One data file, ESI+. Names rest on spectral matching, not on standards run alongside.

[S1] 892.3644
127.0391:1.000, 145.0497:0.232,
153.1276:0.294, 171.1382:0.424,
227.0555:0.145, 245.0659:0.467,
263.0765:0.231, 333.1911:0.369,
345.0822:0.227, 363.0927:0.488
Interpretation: Likely formula C36H58O24 ([M+NH4]+, ion C36H62NO24+). Retention 248 s.
Assigned peaks: 127.0391 C6H7O3+; 145.0497 C6H9O4+; 153.1276 C10H17O+; 171.1382 C10H19O2+; 227.0555 C10H11O6+; 245.0659 C10H13O7+; 263.0765 C10H15O8+; 333.1911 C16H29O7+; 345.0822 C14H17O10+; 363.0927 C14H19O11+

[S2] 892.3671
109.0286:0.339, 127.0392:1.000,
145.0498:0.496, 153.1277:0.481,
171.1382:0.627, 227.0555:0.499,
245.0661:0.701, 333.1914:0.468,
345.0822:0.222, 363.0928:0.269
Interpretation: Likely formula C36H58O24 ([M+NH4]+, ion C36H62NO24+). Retention 250 s.
Assigned peaks: 109.0286 C6H5O2+; 127.0392 C6H7O3+; 145.0498 C6H9O4+; 153.1277 C10H17O+; 171.1382 C10H19O2+; 227.0555 C10H11O6+; 245.0661 C10H13O7+; 333.1914 C16H29O7+; 345.0822 C14H17O10+; 363.0928 C14H19O11+

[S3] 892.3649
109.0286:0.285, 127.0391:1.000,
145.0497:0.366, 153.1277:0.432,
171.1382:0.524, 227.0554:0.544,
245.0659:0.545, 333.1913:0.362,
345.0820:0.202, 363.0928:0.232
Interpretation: Likely formula C36H58O24 ([M+NH4]+, ion C36H62NO24+). Retention 252 s.
Assigned peaks: 109.0286 C6H5O2+; 127.0391 C6H7O3+; 145.0497 C6H9O4+; 153.1277 C10H17O+; 171.1382 C10H19O2+; 227.0554 C10H11O6+; 245.0659 C10H13O7+; 333.1913 C16H29O7+; 345.0820 C14H17O10+; 363.0928 C14H19O11+

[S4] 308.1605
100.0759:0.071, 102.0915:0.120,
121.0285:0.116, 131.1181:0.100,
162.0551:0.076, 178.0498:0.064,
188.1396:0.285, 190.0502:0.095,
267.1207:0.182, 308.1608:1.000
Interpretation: Best ion formula, uncertain: C15H22N3O4+. Retention 253 s.
Assigned peaks: 100.0759 C5H10NO+; 102.0915 C5H12NO+; 121.0285 C7H5O2+; 131.1181 C6H15N2O+; 162.0551 C9H8NO2+; 178.0498 C9H8NO3+; 188.1396 C8H18N3O2+; 190.0502 C10H8NO3+; 267.1207 C12H17N3O4+•; 308.1608 precursor

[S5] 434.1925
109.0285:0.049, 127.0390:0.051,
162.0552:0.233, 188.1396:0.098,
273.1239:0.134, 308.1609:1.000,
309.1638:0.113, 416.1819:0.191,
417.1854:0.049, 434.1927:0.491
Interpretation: Best ion formula, uncertain: C21H28N3O7+. Retention 255 s.
Assigned peaks: 109.0285 C6H5O2+; 127.0390 C6H7O3+; 162.0552 C9H8NO2+; 188.1396 C8H18N3O2+; 273.1239 C15H17N2O3+; 308.1609 C15H22N3O4+; 416.1819 C21H26N3O6+ loss of H2O; 434.1927 precursor

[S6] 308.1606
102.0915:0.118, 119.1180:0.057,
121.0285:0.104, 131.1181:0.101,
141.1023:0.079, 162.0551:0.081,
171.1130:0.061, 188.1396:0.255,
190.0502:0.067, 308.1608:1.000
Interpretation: Best ion formula, uncertain: C15H22N3O4+. Retention 258 s.
Assigned peaks: 102.0915 C5H12NO+; 119.1180 C5H15N2O+; 121.0285 C7H5O2+; 131.1181 C6H15N2O+; 141.1023 C7H13N2O+; 162.0551 C9H8NO2+; 171.1130 C8H15N2O2+; 188.1396 C8H18N3O2+; 190.0502 C10H8NO3+; 308.1608 precursor

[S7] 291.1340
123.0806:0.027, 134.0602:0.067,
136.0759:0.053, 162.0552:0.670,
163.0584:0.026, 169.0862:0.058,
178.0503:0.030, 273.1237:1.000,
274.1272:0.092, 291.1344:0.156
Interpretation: Likely formula C15H18N2O4 ([M+H]+, ion C15H19N2O4+). Retention 266 s.
Candidates for C15H18N2O4 [M+H]+, with the chance of each: O=C1NC(C(O)c2ccc(O)cc2)C(=O)N2CCCCC12 (in silico), p=8%; Terezine N, COC1=NC(O)(C(C)C)C(=O)NC1=Cc1ccc(O)cc1, p=3%; other, p=89%
Assigned peaks: 134.0602 C8H8NO+; 136.0759 C8H10NO+; 162.0552 C9H8NO2+; 169.0862 C9H13O3+; 273.1237 C15H17N2O3+ loss of H2O; 291.1344 precursor

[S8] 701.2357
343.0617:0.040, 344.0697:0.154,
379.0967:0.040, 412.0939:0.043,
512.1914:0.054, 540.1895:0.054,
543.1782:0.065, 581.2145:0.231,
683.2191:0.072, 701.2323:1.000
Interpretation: Not annotated. Retention 268 s.

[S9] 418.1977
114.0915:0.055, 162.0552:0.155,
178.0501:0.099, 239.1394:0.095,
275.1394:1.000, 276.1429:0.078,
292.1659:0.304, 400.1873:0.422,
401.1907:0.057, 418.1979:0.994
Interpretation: Likely formula C21H27N3O6 ([M+H]+, ion C21H28N3O6+). Retention 277 s.
Assigned peaks: 114.0915 C6H12NO+; 162.0552 C9H8NO2+; 178.0501 C9H8NO3+; 239.1394 C12H19N2O3+; 275.1394 C15H19N2O3+; 292.1659 C15H22N3O3+; 400.1873 C21H26N3O5+ loss of H2O; 418.1979 precursor

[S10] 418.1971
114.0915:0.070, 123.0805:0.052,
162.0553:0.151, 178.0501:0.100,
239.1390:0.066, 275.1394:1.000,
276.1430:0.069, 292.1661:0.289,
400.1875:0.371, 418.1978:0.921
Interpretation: Likely formula C21H27N3O6 ([M+H]+, ion C21H28N3O6+). Retention 282 s.
Assigned peaks: 114.0915 C6H12NO+; 123.0805 C8H11O+; 162.0553 C9H8NO2+; 178.0501 C9H8NO3+; 239.1390 C12H19N2O3+; 275.1394 C15H19N2O3+; 292.1661 C15H22N3O3+; 400.1875 C21H26N3O5+ loss of H2O; 418.1978 precursor

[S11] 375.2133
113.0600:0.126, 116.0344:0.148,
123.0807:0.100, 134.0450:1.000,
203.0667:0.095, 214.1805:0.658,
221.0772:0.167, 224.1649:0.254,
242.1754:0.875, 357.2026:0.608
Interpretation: Likely formula C17H30N2O7 ([M+H]+, ion C17H31N2O7+). Class: Carboxylic acids and derivatives. Retention 306 s.
Candidates for C17H30N2O7 [M+H]+, with the chance of each: CCCCCCCCCC(=O)NC(CO)C(=O)NC(CC(=O)O)C(=O)O (in silico), p=11%; other, p=89%
Assigned peaks: 113.0600 C6H9O2+; 116.0344 C4H6NO3+; 123.0807 C8H11O+; 134.0450 C4H8NO4+; 203.0667 C7H11N2O5+; 214.1805 C12H24NO2+; 221.0772 C7H13N2O6+; 224.1649 C13H22NO2+; 242.1754 C13H24NO3+; 357.2026 C17H29N2O6+ loss of H2O

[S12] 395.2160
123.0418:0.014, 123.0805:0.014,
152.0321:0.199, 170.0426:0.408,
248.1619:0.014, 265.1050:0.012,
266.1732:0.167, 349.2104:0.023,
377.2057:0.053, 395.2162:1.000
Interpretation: Likely formula C18H32N2O6 ([M+Na]+, ion C18H32N2NaO6+). Class: Carboxylic acids and derivatives. Retention 332 s.
Candidates for C18H32N2O6 [M+Na]+, with the chance of each: CCCCCCCCCC(=O)NC(C)C(=O)NC(CCC(=O)O)C(=O)O (in silico), p=11%; other, p=89%
Assigned peaks: 152.0321 C5H7NNaO3+; 170.0426 C5H9NNaO4+; 266.1732 C13H25NNaO3+; 349.2104 C17H30N2NaO4+ loss of CH2O2; 377.2057 C18H30N2NaO5+ loss of H2O; 395.2162 precursor

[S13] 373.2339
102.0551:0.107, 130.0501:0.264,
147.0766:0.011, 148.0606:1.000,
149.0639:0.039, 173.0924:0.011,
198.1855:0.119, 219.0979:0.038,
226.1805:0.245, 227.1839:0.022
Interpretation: Likely formula C18H32N2O6 ([M+H]+, ion C18H33N2O6+). Class: Carboxylic acids and derivatives. Retention 333 s.
Candidates for C18H32N2O6 [M+H]+, with the chance of each: CCCCCCCCCC(=O)NC(C)C(=O)NC(CCC(=O)O)C(=O)O (in silico), p=11%; other, p=89%
Assigned peaks: 102.0551 C4H8NO2+; 130.0501 C5H8NO3+; 148.0606 C5H10NO4+; 198.1855 C12H24NO+; 226.1805 C13H24NO2+

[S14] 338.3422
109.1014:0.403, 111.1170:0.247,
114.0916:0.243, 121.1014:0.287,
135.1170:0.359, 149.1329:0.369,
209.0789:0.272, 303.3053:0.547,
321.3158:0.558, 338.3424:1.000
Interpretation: [M+H]+ of C22H43NO. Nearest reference: FA 22:1 amide; the fit is partial. Retention 514 s.
Assigned peaks: 109.1014 C8H13+; 111.1170 C8H15+; 114.0916 C6H12NO+; 121.1014 C9H13+; 135.1170 C10H15+; 149.1329 C11H17+; 303.3053 C22H39+ loss of H2O + NH3; 321.3158 C22H41O+ loss of NH3; 338.3424 precursor

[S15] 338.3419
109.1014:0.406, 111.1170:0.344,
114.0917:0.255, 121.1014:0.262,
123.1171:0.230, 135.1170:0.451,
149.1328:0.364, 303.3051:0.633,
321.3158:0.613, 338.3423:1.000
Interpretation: C22H43NO, [M+H]+: FA 22:1 amide or an isomer (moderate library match). Belongs to fatty acid amide. Retention 536 s.
Assigned peaks: 109.1014 C8H13+; 111.1170 C8H15+; 114.0917 C6H12NO+; 121.1014 C9H13+; 123.1171 C9H15+; 135.1170 C10H15+; 149.1328 C11H17+; 303.3051 C22H39+ loss of H2O + NH3; 321.3158 C22H41O+ loss of NH3; 338.3423 precursor

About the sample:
Sample origin: Streptomyces sp.
Acquired on: Q Exactive
Sample metadata: time: 14 days; medium: ISP-2 agar; material: culture extract; method: C18 reversed phase, positive mode DDA, Q Exactive; extract: methanol
Dataset: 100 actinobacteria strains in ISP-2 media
